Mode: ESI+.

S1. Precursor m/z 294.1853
Major	91.0548 [C7H7+],105.0703 [C8H9+],117.0702 [C9H9+],233.1324 [C18H17+ loss of C2H7NO],294.1850 [C20H24NO+ precursor]
Moderate	155.0856 [C12H11+],191.0856 [C15H11+],205.1013 [C16H13+ loss of C4H11NO],218.1088
Minor	129.0701,141.0695,178.0778,179.0856,204.0933
Interpretation: The ion is C20H24NO+. Estimated probability 1.00. Retention time: 6.5 min.

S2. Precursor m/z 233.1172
Major	149.0597 [C9H9O2+ loss of C5H8O],205.1224 [C13H17O2+ loss of CO],233.1175 [C14H17O3+ precursor]
Moderate	121.0286 [C7H5O2+],215.0889
Minor	177.0907,192.0556
Interpretation: The ion is C14H17O3+. Estimated probability 1.00. Retention time: 6.7 min.

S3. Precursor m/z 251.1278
Major	149.0598 [C9H9O2+],205.1224 [C13H17O2+ loss of CH2O2],233.1173 [C14H17O3+ loss of H2O]
Moderate	121.0286 [C7H5O2+],251.1261 [C14H19O4+ precursor]
Minor	204.9577
Interpretation: Likely formula C14H18O4 ([M+H]+, ion C14H19O4+). Estimated probability 1.00. Retention time: 6.7 min.
Candidates for C14H18O4 [M+H]+, with the chance of each: 5-(4-ethoxyphenyl)-3-methyl-5-oxopentanoic acid, CCOc1ccc(C(=O)CC(C)CC(=O)O)cc1 (22%); 6-(4-ethoxyphenyl)-6-oxohexanoic acid, CCOc1ccc(C(=O)CCCCC(=O)O)cc1 (17%); none of these (61%)

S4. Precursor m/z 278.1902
Major	91.0548 [C7H7+],233.1326 [C18H17+ loss of C2H7N],278.1903 [C20H24N+ precursor]
Moderate	84.0814 [C5H10N+],90.9772,105.0703 [C8H9+],117.0701 [C9H9+],191.0857 [C15H11+ loss of C5H13N],205.1013 [C16H13+ loss of C4H11N],213.9230
Minor	129.0699 [C10H9+],155.0857 [C12H11+],178.0777,179.0854 [C14H11+ loss of C6H13N],183.9116,193.1015,201.9224,204.0945,218.1092 [C17H14+•],231.9346,236.9401,254.9521
Interpretation: The ion is C20H24N+. Estimated probability 1.00. Retention time: 7.0 min.

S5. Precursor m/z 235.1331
Major	133.0650 [C9H9O+],161.0962 [C11H13O+ loss of C3H6O2]
Moderate	107.0494 [C7H7O+],135.0805 [C9H11O+],152.9472,170.9578
Minor	105.0701 [C8H9+],113.0598,149.0600,165.0908,175.1118,189.1271 [C13H17O+ loss of CH2O2],193.9307,235.1329 [C14H19O3+ precursor]
Interpretation: The ion is C14H19O3+. Estimated probability 1.00. Retention time: 7.4 min.

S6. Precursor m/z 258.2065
Major	226.1801 [C13H24NO2+ loss of CH4O]
Moderate	81.0705 [C6H9+],83.0861 [C6H11+],95.0859 [C7H11+],107.0859 [C8H11+],121.1014 [C9H13+],163.1482 [C12H19+ loss of C2H9NO3],173.1325 [C13H17+ loss of CH11NO3],180.1746 [C12H22N+ loss of C2H6O3],181.1586 [C12H21O+ loss of C2H7NO2]
Minor	93.0705,97.0652,97.1016 [C7H13+],111.0808,138.1281,191.1438,198.1856,208.1688,258.2049 [C14H28NO3+ precursor]
Interpretation: Likely formula C14H27NO3 ([M+H]+, ion C14H28NO3+). Estimated probability 0.99. Retention time: 7.6 min.
Candidates for C14H27NO3 [M+H]+, with the chance of each: COC(=O)CCCCCCCCCCCC(N)=O (in silico) (9%); 14-amino-14-oxotetradecanoic acid, NC(=O)CCCCCCCCCCCCC(=O)O (in silico) (3%); none of these (88%)

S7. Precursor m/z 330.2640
Major	90.9772,97.1016 [C7H13+],125.0963 [C8H13O+],189.1122 [C9H17O4+],220.9346,277.2162 [C18H29O2+ loss of 2 H2O + NH3]
Moderate	79.0549 [C6H7+],81.0707 [C6H9+],83.0862 [C6H11+],93.0701 [C7H9+],95.0860 [C7H11+],99.0810 [C6H11O+],107.0859 [C8H11+],135.0805 [C9H11O+],135.1170 [C10H15+],151.1118 [C10H15O+],161.1328 [C12H17+],163.1120 [C11H15O+],171.1017 [C9H15O3+],179.1431 [C12H19O+],259.2061 [C18H27O+ loss of H9NO3],295.2265 [C18H31O3+ loss of H2O + NH3]
Interpretation: The ion is C18H36NO4+. Estimated probability 0.99. Retention time: 8.0 min.
Candidates for C18H32O4 [M+NH4]+, with the chance of each: 9-[(Z)-non-2-enoxy]-9-oxononanoic acid, CCCCCCC=CCOC(=O)CCCCCCCC(=O)O (28%); none of these (72%)

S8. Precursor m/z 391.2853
Major	149.0234 [C8H5O3+]
Moderate	145.1015 [C11H13+],167.0340 [C8H7O4+],309.2572 [C23H33+ loss of CH6O4],337.2532 [C24H33O+ loss of 3 H2O],355.2628 [C24H35O2+ loss of 2 H2O],373.2735 [C24H37O3+ loss of H2O]
Minor	107.0859 [C8H11+],147.1173 [C11H15+],149.1331 [C11H17+],213.1638 [C16H21+]
Interpretation: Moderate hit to 12-Ketolithocholic acid, CC(CCC(=O)O)C1CCC2C3CCC4CC(O)CCC4(C)C3CC(=O)C12C; C24H38O4 as [M+H]+. The formula is firmer than the structure. Retention time: 8.1 min.

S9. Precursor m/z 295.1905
Major	85.0290 [C4H5O2+],90.9771,101.0237 [C4H5O3+],158.9641,175.1117 [C12H15O+],193.1224 [C12H17O2+],221.1172 [C13H17O3+ loss of C4H10O],295.1899 [C17H27O4+ precursor]
Moderate	81.0705 [C6H9+],83.0861 [C6H11+],99.0812 [C6H11O+],121.1014 [C9H13+],133.1012 [C10H13+],137.0595 [C8H9O2+],139.1117 [C9H15O+],151.1119 [C10H15O+],161.0962 [C11H13O+],165.0545 [C9H9O3+],179.1064 [C11H15O2+],203.1062,239.1277 [C13H19O4+ loss of C4H8],277.2158
Interpretation: The ion is C17H27O4+. Estimated probability 1.00. Retention time: 8.2 min.

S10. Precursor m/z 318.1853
Major	91.0548 [C7H7+],233.1325 [C18H17+ loss of C4H7NO],318.1852 [C22H24NO+ precursor]
Moderate	105.0703 [C8H9+],117.0702 [C9H9+],155.0855 [C12H11+],191.0854 [C15H11+],205.1014 [C16H13+],218.1091 [C17H14+•]
Minor	115.0543,129.0702 [C10H9+],141.0703,178.0778,179.0852 [C14H11+],192.0938,193.1013 [C15H13+],203.0850,204.0933,212.9464,230.9569,231.1167,295.0727
Interpretation: The ion is C22H24NO+. Estimated probability 0.99. Retention time: 8.3 min.

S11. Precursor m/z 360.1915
Major	150.0550 [C8H8NO2+],164.0705 [C9H10NO2+]
Moderate	106.0655 [C7H8N+],132.0445 [C8H6NO+],301.1180 [C16H17N2O4+ loss of C3H9N],319.1288
Interpretation: Likely formula C19H22N2O4 ([M+NH4]+, ion C19H26N3O4+). Estimated probability 0.97. Retention time: 8.4 min.
Candidates for C19H22N2O4 [M+NH4]+, with the chance of each: COC(=O)Nc1ccc(Cc2ccc(NC(=O)OC(C)C)cc2)cc1 (in silico) (21%); CCCOC(=O)Nc1ccc(Cc2ccc(NC(=O)OC)cc2)cc1 (5%); none of these (74%)

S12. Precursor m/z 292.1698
Major	91.0548 [C7H7+],105.0703 [C8H9+],117.0702 [C9H9+],233.1324 [C18H17+ loss of C2H5NO],292.1695 [C20H22NO+ precursor]
Moderate	155.0856 [C12H11+],191.0853 [C15H11+],205.1010 [C16H13+ loss of C4H9NO],218.1091 [C17H14+•]
Minor	129.0700 [C10H9+],178.0773,179.0853,193.1006,203.0854,204.0939,204.9573,264.1745
Interpretation: The ion is C20H22NO+. Estimated probability 1.00. Retention time: 8.5 min.

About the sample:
Organism or sample type: Mus musculus
MS platform: Q Exactive
Preparation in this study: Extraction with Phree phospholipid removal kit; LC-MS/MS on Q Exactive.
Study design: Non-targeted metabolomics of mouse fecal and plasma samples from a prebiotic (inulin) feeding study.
This injection: material: plasma; extract: Phree phospholipid removal kit; treatment: inulin prebiotic
Dataset: Plasma and Fecal Samples
Keywords: metabolomics, plasma
Repository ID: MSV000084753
